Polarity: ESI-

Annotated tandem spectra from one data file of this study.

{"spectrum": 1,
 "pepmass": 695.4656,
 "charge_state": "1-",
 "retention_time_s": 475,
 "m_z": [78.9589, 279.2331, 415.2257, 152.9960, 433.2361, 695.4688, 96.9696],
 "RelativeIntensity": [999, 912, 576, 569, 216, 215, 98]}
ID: [M-H]- of PA 18:2_18:2, C39H69O8P (rule-based lipid annotation).
Assigned peaks: 78.9589: O3P-; 96.9696: H2O4P-; 152.9960: C3H6O5P-; 279.2331: C18H31O2-; 415.2257: C21H36O6P-; 433.2361: C21H38O7P-; 695.4688: precursor

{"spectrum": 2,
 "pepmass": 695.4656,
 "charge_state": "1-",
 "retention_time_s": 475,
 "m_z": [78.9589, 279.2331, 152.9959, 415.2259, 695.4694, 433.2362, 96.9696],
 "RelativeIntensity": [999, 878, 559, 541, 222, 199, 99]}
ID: [M-H]- of PA 18:2_18:2, C39H69O8P (rule-based lipid annotation).
Assigned peaks: 78.9589: O3P-; 96.9696: H2O4P-; 152.9959: C3H6O5P-; 279.2331: C18H31O2-; 415.2259: C21H36O6P-; 433.2362: C21H38O7P-; 695.4694: precursor

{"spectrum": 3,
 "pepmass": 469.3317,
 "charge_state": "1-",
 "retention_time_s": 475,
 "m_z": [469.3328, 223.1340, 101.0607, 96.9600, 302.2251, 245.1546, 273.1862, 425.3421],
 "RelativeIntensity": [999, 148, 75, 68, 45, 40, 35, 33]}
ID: Likely formula C30H46O4 ([M-H]-, ion C30H45O4-).
Assigned peaks: 101.0607: C5H9O2-; 223.1340: C13H19O3-; 245.1546: C16H21O2-; 273.1862: C18H25O2- loss of C12H20O2; 302.2251: C20H30O2-•; 425.3421: C29H45O2- loss of CO2; 469.3328: precursor

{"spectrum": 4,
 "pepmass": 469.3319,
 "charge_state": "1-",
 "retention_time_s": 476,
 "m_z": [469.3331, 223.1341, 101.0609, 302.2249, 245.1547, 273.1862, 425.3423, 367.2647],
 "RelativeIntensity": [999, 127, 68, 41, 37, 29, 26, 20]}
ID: Composition C30H45O4-; not identified further.
Assigned peaks: 101.0609: C5H9O2-; 223.1341: C13H19O3-; 245.1547: C16H21O2-; 273.1862: C18H25O2- loss of C12H20O2; 302.2249: C20H30O2-•; 367.2647: C25H35O2- loss of C5H10O2; 425.3423: C29H45O2- loss of CO2; 469.3331: precursor

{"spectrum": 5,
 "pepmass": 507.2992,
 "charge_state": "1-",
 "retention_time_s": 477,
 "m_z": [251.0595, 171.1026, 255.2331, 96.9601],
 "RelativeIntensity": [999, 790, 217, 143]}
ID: Composition C25H47O8S-; not identified further. Likely class: Fatty Acyls.
Assigned peaks: 96.9601: HO4S-; 171.1026: C9H15O3-; 251.0595: C9H15O6S-; 255.2331: C16H31O2-

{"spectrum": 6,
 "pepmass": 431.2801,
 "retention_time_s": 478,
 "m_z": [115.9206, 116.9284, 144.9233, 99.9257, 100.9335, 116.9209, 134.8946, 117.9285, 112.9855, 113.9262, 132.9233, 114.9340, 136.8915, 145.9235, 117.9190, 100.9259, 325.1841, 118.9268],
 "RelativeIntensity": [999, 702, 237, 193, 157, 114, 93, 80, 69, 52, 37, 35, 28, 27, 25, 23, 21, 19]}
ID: No annotation.

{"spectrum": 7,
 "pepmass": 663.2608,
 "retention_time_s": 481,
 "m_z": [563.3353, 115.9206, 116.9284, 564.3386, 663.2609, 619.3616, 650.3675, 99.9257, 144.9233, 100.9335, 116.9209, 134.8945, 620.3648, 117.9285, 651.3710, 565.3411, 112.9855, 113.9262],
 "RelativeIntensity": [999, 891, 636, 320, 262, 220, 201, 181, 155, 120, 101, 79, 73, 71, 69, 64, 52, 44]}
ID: No annotation.

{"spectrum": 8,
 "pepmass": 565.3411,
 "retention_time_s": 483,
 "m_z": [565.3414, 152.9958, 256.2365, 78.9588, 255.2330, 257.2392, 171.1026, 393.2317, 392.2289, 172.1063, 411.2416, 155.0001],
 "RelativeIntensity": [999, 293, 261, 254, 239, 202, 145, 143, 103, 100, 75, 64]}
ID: Unknown.
